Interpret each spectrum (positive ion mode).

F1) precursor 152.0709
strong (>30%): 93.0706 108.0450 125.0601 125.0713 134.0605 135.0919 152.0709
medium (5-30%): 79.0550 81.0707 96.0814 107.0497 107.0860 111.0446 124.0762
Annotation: Ion formula C8H10NO2+; adduct and structure open. Confidence 0.99. It comes off at 307 s.
Fragment ions: 79.0550 C6H7+ loss of C2H3NO2; 81.0707 C6H9+ loss of C2HNO2; 93.0706 C7H9+ loss of CHNO2; 96.0814 C6H10N+ loss of C2O2; 107.0497 C7H7O+ loss of CH3NO; 108.0450 C6H6NO+ loss of C2H4O; 111.0446 C6H7O2+ loss of C2H3N; 124.0762 C7H10NO+ loss of CO; 125.0601 C7H9O2+ loss of HCN; 134.0605 C8H8NO+ loss of H2O; 152.0709 precursor

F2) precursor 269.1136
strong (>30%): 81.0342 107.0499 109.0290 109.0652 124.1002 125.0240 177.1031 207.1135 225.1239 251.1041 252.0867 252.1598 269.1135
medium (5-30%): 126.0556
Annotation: C12H17N2O5+; most likely C12H16N2O5 as [M+H]+. No structure assigned. Confidence 0.72. It comes off at 308 s.
Fragment ions: 81.0342 C5H5O+; 107.0499 C7H7O+; 109.0290 C6H5O2+; 109.0652 C7H9O+; 125.0240 C6H5O3+; 126.0556 C6H8NO2+; 177.1031 C10H13N2O+ loss of C2H4O4; 207.1135 C11H15N2O2+ loss of CH2O3; 225.1239 C11H17N2O3+ loss of CO2; 251.1041 C12H15N2O4+ loss of H2O; 269.1135 precursor

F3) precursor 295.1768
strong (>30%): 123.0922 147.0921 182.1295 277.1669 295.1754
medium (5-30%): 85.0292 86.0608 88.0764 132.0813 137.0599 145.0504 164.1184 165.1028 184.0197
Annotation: Unknown. It comes off at 311 s.

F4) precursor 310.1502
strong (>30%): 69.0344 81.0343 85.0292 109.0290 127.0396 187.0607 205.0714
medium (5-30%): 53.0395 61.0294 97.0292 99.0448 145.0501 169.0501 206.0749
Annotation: C12H24NO8+; most likely C12H20O8 as [M+NH4]+. No structure assigned. Confidence 0.99. It comes off at 315 s.
Fragment ions: 53.0395 C4H5+; 61.0294 C2H5O2+; 69.0344 C4H5O+; 81.0343 C5H5O+; 85.0292 C4H5O2+; 97.0292 C5H5O2+; 99.0448 C5H7O2+; 109.0290 C6H5O2+; 127.0396 C6H7O3+; 145.0501 C6H9O4+; 169.0501 C8H9O4+; 205.0714 C8H13O6+

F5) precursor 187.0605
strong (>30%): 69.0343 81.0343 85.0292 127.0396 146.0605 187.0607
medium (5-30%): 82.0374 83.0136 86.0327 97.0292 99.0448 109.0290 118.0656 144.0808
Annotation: Ion formula C8H11O5+; adduct and structure open. Confidence 1.00. It comes off at 318 s.
Fragment ions: 69.0343 C4H5O+; 81.0343 C5H5O+; 83.0136 C4H3O2+; 85.0292 C4H5O2+; 97.0292 C5H5O2+ loss of C3H6O3; 99.0448 C5H7O2+ loss of C3H4O3; 109.0290 C6H5O2+ loss of C2H6O3; 127.0396 C6H7O3+ loss of C2H4O2; 187.0607 precursor
Ranked candidates: CC(=O)OC1C2OCC(O2)C(O)C1O as [M+H-H2O]+ 0.15; CC(=O)OC1C(O)C2COC(O2)C1O as [M+H-H2O]+ 0.12; CC(=O)OC1C2OCC(O2)C2OC21 as [M+H]+ 0.03; not listed 0.70

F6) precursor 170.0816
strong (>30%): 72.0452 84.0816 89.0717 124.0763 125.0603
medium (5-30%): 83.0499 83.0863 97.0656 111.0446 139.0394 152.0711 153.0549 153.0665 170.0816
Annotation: Ion formula C8H12NO3+; adduct and structure open. Confidence 0.98. It comes off at 322 s.
Fragment ions: 72.0452 C3H6NO+ loss of C5H6O2; 83.0499 C5H7O+ loss of C3H5NO2; 83.0863 C6H11+ loss of C2HNO3; 84.0816 C5H10N+ loss of C3H2O3; 97.0656 C6H9O+ loss of C2H3NO2; 111.0446 C6H7O2+ loss of C2H5NO; 124.0763 C7H10NO+ loss of CH2O2; 125.0603 C7H9O2+ loss of CH3NO; 139.0394 C7H7O3+ loss of CH5N; 152.0711 C8H10NO2+ loss of H2O; 153.0549 C8H9O3+ loss of NH3; 170.0816 precursor

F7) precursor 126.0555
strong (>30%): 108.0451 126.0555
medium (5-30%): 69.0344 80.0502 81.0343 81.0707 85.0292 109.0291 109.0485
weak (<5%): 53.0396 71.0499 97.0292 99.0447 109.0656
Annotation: C6H8NO2+; most likely C6H7NO2 as [M+H]+. No structure assigned. Confidence 0.95. It comes off at 325 s.
Fragment ions: 53.0396 C4H5+ loss of C2H3NO2; 69.0344 C4H5O+ loss of C2H3NO; 71.0499 C4H7O+ loss of C2HNO; 80.0502 C5H6N+ loss of CH2O2; 81.0343 C5H5O+ loss of CH3NO; 85.0292 C4H5O2+ loss of C2H3N; 97.0292 C5H5O2+ loss of CH3N; 99.0447 C5H7O2+ loss of HCN; 108.0451 C6H6NO+ loss of H2O; 109.0291 C6H5O2+ loss of NH3; 126.0555 precursor
Ranked candidates for C6H7NO2 [M+H]+: 4-iminocyclohexa-1,5-diene-1,3-diol, N=C1C=CC(O)=CC1O 0.12; 4-Aminocatechol, Nc1ccc(O)c(O)c1 0.11; 2-aminobenzene-1,3-diol, Nc1c(O)cccc1O 0.07; 3-aminobenzene-1,2-diol, Nc1cccc(O)c1O 0.05; aminohydroquinone, Nc1cc(O)ccc1O 0.04; not listed 0.61

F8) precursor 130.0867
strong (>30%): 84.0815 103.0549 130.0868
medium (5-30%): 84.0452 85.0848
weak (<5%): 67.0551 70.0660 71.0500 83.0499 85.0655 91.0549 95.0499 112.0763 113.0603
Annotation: C6H12NO2+; most likely C6H11NO2 as [M+H]+. No structure assigned. Confidence 0.91. It comes off at 327 s.
Fragment ions: 84.0452 C4H6NO+ loss of C2H6O; 84.0815 C5H10N+ loss of CH2O2; 112.0763 C6H10NO+ loss of H2O; 130.0868 precursor

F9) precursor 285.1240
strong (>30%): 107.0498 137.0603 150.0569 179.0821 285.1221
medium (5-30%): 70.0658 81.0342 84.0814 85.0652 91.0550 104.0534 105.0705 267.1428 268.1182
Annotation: Unassigned. It comes off at 330 s.

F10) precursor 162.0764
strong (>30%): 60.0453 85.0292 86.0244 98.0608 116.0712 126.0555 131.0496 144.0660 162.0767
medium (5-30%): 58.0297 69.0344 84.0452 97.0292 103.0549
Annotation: Ion formula C6H12NO4+; adduct and structure open. Confidence 1.00. It comes off at 331 s.
Fragment ions: 58.0297 C2H4NO+; 60.0453 C2H6NO+; 69.0344 C4H5O+ loss of C2H7NO3; 84.0452 C4H6NO+ loss of C2H6O3; 85.0292 C4H5O2+ loss of C2H7NO2; 86.0244 C3H4NO2+ loss of C3H8O2; 97.0292 C5H5O2+ loss of CH7NO2; 98.0608 C5H8NO+ loss of CH2O2 + H2O; 116.0712 C5H10NO2+ loss of CH2O2; 126.0555 C6H8NO2+ loss of 2 H2O; 144.0660 C6H10NO3+ loss of H2O; 162.0767 precursor
Ranked candidates: 2-amino-3,4,5,6-tetrahydroxyhexanal, NC(C=O)C(O)C(O)C(O)CO as [M+H-H2O]+ 0.11; Glucosamine, NC1C(O)OC(CO)C(O)C1O as [M+H-H2O]+ 0.05; 3-amino-2,3-dideoxy-scyllo-inosose, NC1CC(=O)C(O)C(O)C1O as [M+H]+ 0.03; not listed 0.81

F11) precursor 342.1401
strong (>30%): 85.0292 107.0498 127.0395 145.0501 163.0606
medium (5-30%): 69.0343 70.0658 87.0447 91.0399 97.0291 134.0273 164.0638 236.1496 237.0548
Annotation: Ion formula C12H24NO10+; adduct and structure open. Confidence 1.00. It comes off at 332 s.
Fragment ions: 69.0343 C4H5O+; 85.0292 C4H5O2+; 87.0447 C4H7O2+; 91.0399 C3H7O3+; 97.0291 C5H5O2+; 107.0498 C7H7O+; 127.0395 C6H7O3+; 145.0501 C6H9O4+; 163.0606 C6H11O5+; 236.1496 C10H22NO5+

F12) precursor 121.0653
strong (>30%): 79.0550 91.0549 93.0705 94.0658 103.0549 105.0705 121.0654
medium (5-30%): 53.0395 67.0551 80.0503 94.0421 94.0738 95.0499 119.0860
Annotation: Ion formula C8H9O+; adduct and structure open. Confidence 1.00. It comes off at 334 s.
Fragment ions: 53.0395 C4H5+ loss of C4H4O; 67.0551 C5H7+ loss of C3H2O; 79.0550 C6H7+ loss of C2H2O; 91.0549 C7H7+ loss of CH2O; 93.0705 C7H9+ loss of CO; 94.0421 C6H6O+•; 95.0499 C6H7O+ loss of C2H2; 103.0549 C8H7+ loss of H2O; 121.0654 precursor

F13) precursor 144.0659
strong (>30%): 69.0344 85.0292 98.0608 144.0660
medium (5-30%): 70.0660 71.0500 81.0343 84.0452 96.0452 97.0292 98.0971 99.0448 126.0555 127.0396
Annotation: Ion formula C6H10NO3+; adduct and structure open. Confidence 0.99. It comes off at 337 s.
Fragment ions: 69.0344 C4H5O+ loss of C2H5NO2; 70.0660 C4H8N+ loss of C2H2O3; 71.0500 C4H7O+ loss of C2H3NO2; 81.0343 C5H5O+ loss of CH5NO2; 84.0452 C4H6NO+ loss of C2H4O2; 85.0292 C4H5O2+ loss of C2H5NO; 96.0452 C5H6NO+ loss of CH4O2; 97.0292 C5H5O2+ loss of CH5NO; 98.0608 C5H8NO+ loss of CH2O2; 99.0448 C5H7O2+ loss of CH3NO; 126.0555 C6H8NO2+ loss of H2O; 127.0396 C6H7O3+ loss of NH3; 144.0660 precursor

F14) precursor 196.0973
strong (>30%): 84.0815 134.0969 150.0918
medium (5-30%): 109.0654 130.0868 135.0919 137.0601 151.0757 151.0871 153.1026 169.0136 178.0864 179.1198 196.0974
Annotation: Ion formula C10H14NO3+; adduct and structure open. Confidence 1.00. It comes off at 340 s.
Fragment ions: 84.0815 C5H10N+; 109.0654 C7H9O+ loss of C3H5NO2; 130.0868 C6H12NO2+ loss of C4H2O; 134.0969 C9H12N+ loss of CH2O3; 137.0601 C8H9O2+ loss of C2H5NO; 150.0918 C9H12NO+ loss of CH2O2; 151.0757 C9H11O2+ loss of CH3NO; 178.0864 C10H12NO2+ loss of H2O; 196.0974 precursor

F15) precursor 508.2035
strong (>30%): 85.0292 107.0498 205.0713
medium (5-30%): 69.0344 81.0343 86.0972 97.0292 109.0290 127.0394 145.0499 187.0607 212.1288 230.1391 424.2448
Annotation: Ion formula C21H34NO13+; adduct and structure open. Confidence 1.00. It comes off at 340 s.
Fragment ions: 69.0344 C4H5O+; 81.0343 C5H5O+; 85.0292 C4H5O2+; 97.0292 C5H5O2+; 107.0498 C7H7O+; 109.0290 C6H5O2+; 127.0394 C6H7O3+; 145.0499 C6H9O4+; 187.0607 C8H11O5+; 205.0713 C8H13O6+; 212.1288 C11H18NO3+; 230.1391 C11H20NO4+

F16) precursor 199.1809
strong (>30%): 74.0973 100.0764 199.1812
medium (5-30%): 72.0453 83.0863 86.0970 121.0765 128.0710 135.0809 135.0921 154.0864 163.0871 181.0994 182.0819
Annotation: C11H23N2O+; most likely C11H22N2O as [M+H]+. No structure assigned. Likely class: Organic carbonic acids and derivatives. Confidence 0.94. It comes off at 343 s.
Fragment ions: 72.0453 C3H6NO+; 74.0973 C4H12N+; 83.0863 C6H11+; 86.0970 C5H12N+; 100.0764 C5H10NO+ loss of C6H13N; 199.1812 precursor
Ranked candidates for C11H22N2O [M+H]+: 3-cyclohexyl-1,1-diethylurea, CCN(CC)C(=O)NC1CCCCC1 0.16; 3-(cyclopentylmethyl)-1,1-diethylurea, CCN(CC)C(=O)NCC1CCCC1 0.05; not listed 0.79

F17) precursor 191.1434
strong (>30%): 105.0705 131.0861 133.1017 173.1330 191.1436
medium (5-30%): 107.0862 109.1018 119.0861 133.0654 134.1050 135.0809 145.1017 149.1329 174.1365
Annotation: Ion formula C13H19O+; adduct and structure open. Confidence 1.00. It comes off at 348 s.
Fragment ions: 105.0705 C8H9+ loss of C5H10O; 107.0862 C8H11+ loss of C5H8O; 109.1018 C8H13+ loss of C5H6O; 119.0861 C9H11+ loss of C4H8O; 131.0861 C10H11+ loss of C3H8O; 133.0654 C9H9O+ loss of C4H10; 133.1017 C10H13+ loss of C3H6O; 135.0809 C9H11O+ loss of C4H8; 145.1017 C11H13+ loss of C2H6O; 149.1329 C11H17+ loss of C2H2O; 173.1330 C13H17+ loss of H2O; 191.1436 precursor

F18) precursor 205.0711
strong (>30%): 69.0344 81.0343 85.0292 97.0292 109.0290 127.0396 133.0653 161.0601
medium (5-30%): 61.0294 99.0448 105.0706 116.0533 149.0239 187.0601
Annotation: Ion formula C8H13O6+; adduct and structure open. Confidence 0.99. It comes off at 353 s.
Fragment ions: 61.0294 C2H5O2+; 69.0344 C4H5O+; 81.0343 C5H5O+; 85.0292 C4H5O2+; 97.0292 C5H5O2+; 99.0448 C5H7O2+; 109.0290 C6H5O2+ loss of C2H8O4; 127.0396 C6H7O3+ loss of C2H6O3; 187.0601 C8H11O5+ loss of H2O

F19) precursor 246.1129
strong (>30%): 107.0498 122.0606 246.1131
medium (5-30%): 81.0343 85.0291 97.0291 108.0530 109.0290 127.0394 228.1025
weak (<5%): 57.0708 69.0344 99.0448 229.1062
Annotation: Ion formula C14H16NO3+; adduct and structure open. Confidence 1.00. It comes off at 359 s.
Fragment ions: 69.0344 C4H5O+; 81.0343 C5H5O+; 85.0291 C4H5O2+; 97.0291 C5H5O2+; 107.0498 C7H7O+; 109.0290 C6H5O2+; 122.0606 C7H8NO+; 127.0394 C6H7O3+; 228.1025 C14H14NO2+ loss of H2O; 246.1131 precursor

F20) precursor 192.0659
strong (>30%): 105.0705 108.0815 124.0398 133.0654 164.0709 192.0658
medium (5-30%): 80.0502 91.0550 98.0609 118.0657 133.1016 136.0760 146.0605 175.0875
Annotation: Ion formula C10H10NO3+; adduct and structure open. Confidence 0.95. It comes off at 361 s.
Fragment ions: 80.0502 C5H6N+; 91.0550 C7H7+; 105.0705 C8H9+ loss of C2HNO3; 108.0815 C7H10N+ loss of C3O3; 118.0657 C8H8N+ loss of C2H2O3; 124.0398 C6H6NO2+ loss of C4H4O; 133.0654 C9H9O+ loss of CHNO2; 136.0760 C8H10NO+ loss of C2O2; 146.0605 C9H8NO+ loss of CH2O2; 164.0709 C9H10NO2+ loss of CO; 192.0658 precursor

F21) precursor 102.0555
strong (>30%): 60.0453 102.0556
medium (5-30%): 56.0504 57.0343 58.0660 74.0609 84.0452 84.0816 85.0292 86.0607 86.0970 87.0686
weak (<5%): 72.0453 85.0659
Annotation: Ion formula C4H8NO2+; adduct and structure open. Confidence 0.99. It comes off at 365 s.
Fragment ions: 56.0504 C3H6N+ loss of CH2O2; 57.0343 C3H5O+ loss of CH3NO; 58.0660 C3H8N+ loss of CO2; 60.0453 C2H6NO+ loss of C2H2O; 74.0609 C3H8NO+ loss of CO; 84.0452 C4H6NO+ loss of H2O; 85.0292 C4H5O2+ loss of NH3; 102.0556 precursor

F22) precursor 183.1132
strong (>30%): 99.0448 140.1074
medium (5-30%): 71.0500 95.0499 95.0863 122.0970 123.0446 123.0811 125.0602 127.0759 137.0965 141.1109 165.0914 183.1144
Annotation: Ion formula C9H15N2O2+; adduct and structure open. Confidence 0.98. It comes off at 368 s.
Fragment ions: 71.0500 C4H7O+; 95.0499 C6H7O+ loss of C3H8N2O; 95.0863 C7H11+ loss of C2H4N2O2; 99.0448 C5H7O2+ loss of C4H8N2; 122.0970 C8H12N+ loss of CH3NO2; 123.0446 C7H7O2+ loss of C2H8N2; 123.0811 C8H11O+ loss of CH4N2O; 125.0602 C7H9O2+ loss of C2H6N2; 127.0759 C7H11O2+ loss of C2H4N2; 140.1074 C8H14NO+ loss of HNCO; 183.1144 precursor

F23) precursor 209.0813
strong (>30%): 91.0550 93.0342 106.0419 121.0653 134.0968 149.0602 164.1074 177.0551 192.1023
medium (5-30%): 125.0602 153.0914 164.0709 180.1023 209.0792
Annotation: Ion formula C11H13O4+; adduct and structure open. May be an in-source fragment. Confidence 1.00. It comes off at 368 s.
Fragment ions: 91.0550 C7H7+; 93.0342 C6H5O+; 106.0419 C7H6O+•; 121.0653 C8H9O+ loss of C3H4O3; 125.0602 C7H9O2+ loss of C4H4O2; 149.0602 C9H9O2+ loss of C2H4O2; 153.0914 C9H13O2+ loss of C2O2; 177.0551 C10H9O3+ loss of CH4O

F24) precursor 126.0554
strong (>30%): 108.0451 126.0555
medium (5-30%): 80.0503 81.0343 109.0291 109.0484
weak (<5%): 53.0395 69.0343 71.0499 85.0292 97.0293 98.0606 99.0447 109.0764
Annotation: Ion formula C6H8NO2+; adduct and structure open. Confidence 1.00. It comes off at 371 s.
Fragment ions: 53.0395 C4H5+ loss of C2H3NO2; 69.0343 C4H5O+ loss of C2H3NO; 80.0503 C5H6N+ loss of CH2O2; 81.0343 C5H5O+ loss of CH3NO; 85.0292 C4H5O2+ loss of C2H3N; 97.0293 C5H5O2+ loss of CH3N; 108.0451 C6H6NO+ loss of H2O; 109.0291 C6H5O2+ loss of NH3; 126.0555 precursor

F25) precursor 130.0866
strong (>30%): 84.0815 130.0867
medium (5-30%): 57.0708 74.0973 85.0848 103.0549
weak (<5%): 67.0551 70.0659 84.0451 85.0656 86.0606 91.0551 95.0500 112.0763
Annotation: C6H12NO2+; most likely C6H11NO2 as [M+H]+. No structure assigned. Confidence 0.91. It comes off at 373 s.
Fragment ions: 57.0708 C4H9+ loss of C2H3NO2; 67.0551 C5H7+ loss of CH5NO2; 74.0973 C4H12N+ loss of C2O2; 84.0815 C5H10N+ loss of CH2O2; 130.0867 precursor

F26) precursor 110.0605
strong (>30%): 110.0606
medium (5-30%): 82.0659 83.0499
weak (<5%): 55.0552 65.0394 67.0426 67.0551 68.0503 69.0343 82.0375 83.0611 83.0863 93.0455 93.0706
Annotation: Ion formula C6H8NO+; adduct and structure open. Confidence 0.95. It comes off at 377 s.
Fragment ions: 55.0552 C4H7+ loss of C2HNO; 65.0394 C5H5+ loss of CH3NO; 67.0551 C5H7+ loss of HNCO; 68.0503 C4H6N+ loss of C2H2O; 69.0343 C4H5O+ loss of C2H3N; 82.0659 C5H8N+ loss of CO; 83.0499 C5H7O+ loss of HCN; 110.0606 precursor

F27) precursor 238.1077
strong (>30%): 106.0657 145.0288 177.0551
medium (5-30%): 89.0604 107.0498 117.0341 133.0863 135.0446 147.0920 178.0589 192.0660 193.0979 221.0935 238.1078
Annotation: C12H16NO4+; most likely C12H15NO4 as [M+H]+. No structure assigned. Confidence 0.86. It comes off at 379 s.
Fragment ions: 89.0604 C4H9O2+; 106.0657 C7H8N+; 107.0498 C7H7O+; 117.0341 C8H5O+; 133.0863 C6H13O3+; 135.0446 C8H7O2+; 145.0288 C9H5O2+ loss of C3H11NO2; 177.0551 C10H9O3+ loss of C2H7NO; 192.0660 C10H10NO3+ loss of C2H6O; 238.1078 precursor
Ranked candidates for C12H15NO4 [M+H]+: 2-aminoethyl (E)-3-(4-hydroxy-3-methoxyphenyl)prop-2-enoate, COc1cc(C=CC(=O)OCCN)ccc1O 0.18; COc1cc(C=CC(=O)NCCO)ccc1O 0.09; not listed 0.73

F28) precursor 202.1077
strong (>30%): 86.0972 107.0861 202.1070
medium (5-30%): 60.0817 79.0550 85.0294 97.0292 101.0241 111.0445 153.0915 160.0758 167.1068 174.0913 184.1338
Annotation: Ion formula C9H16NO4+; adduct and structure open. Confidence 0.93. It comes off at 379 s.
Fragment ions: 60.0817 C3H10N+; 79.0550 C6H7+; 85.0294 C4H5O2+; 86.0972 C5H12N+; 97.0292 C5H5O2+; 101.0241 C4H5O3+; 107.0861 C8H11+ loss of CH5NO4; 111.0445 C6H7O2+ loss of C3H9NO2; 202.1070 precursor

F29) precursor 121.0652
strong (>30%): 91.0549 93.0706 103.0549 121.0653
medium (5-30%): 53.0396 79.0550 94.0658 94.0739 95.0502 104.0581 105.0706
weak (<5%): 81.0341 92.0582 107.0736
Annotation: Ion formula C8H9O+; adduct and structure open. Likely class: Benzene and substituted derivatives. May be an in-source fragment. Confidence 1.00. It comes off at 380 s.
Fragment ions: 53.0396 C4H5+ loss of C4H4O; 79.0550 C6H7+ loss of C2H2O; 81.0341 C5H5O+ loss of C3H4; 91.0549 C7H7+ loss of CH2O; 93.0706 C7H9+ loss of CO; 95.0502 C6H7O+ loss of C2H2; 103.0549 C8H7+ loss of H2O; 121.0653 precursor

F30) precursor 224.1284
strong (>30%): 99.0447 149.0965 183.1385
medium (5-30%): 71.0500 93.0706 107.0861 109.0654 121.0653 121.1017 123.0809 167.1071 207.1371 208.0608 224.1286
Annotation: Ion formula C12H18NO3+; adduct and structure open. Confidence 0.98. It comes off at 382 s.
Fragment ions: 71.0500 C4H7O+; 93.0706 C7H9+; 99.0447 C5H7O2+; 107.0861 C8H11+; 109.0654 C7H9O+; 121.0653 C8H9O+; 121.1017 C9H13+; 123.0809 C8H11O+; 149.0965 C10H13O+ loss of C2H5NO2; 167.1071 C10H15O2+ loss of C2H3NO; 224.1286 precursor

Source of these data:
Organism: Cyrtopodium glutiniferum
Mass spectrometer: Q Exactive Plus
Preparation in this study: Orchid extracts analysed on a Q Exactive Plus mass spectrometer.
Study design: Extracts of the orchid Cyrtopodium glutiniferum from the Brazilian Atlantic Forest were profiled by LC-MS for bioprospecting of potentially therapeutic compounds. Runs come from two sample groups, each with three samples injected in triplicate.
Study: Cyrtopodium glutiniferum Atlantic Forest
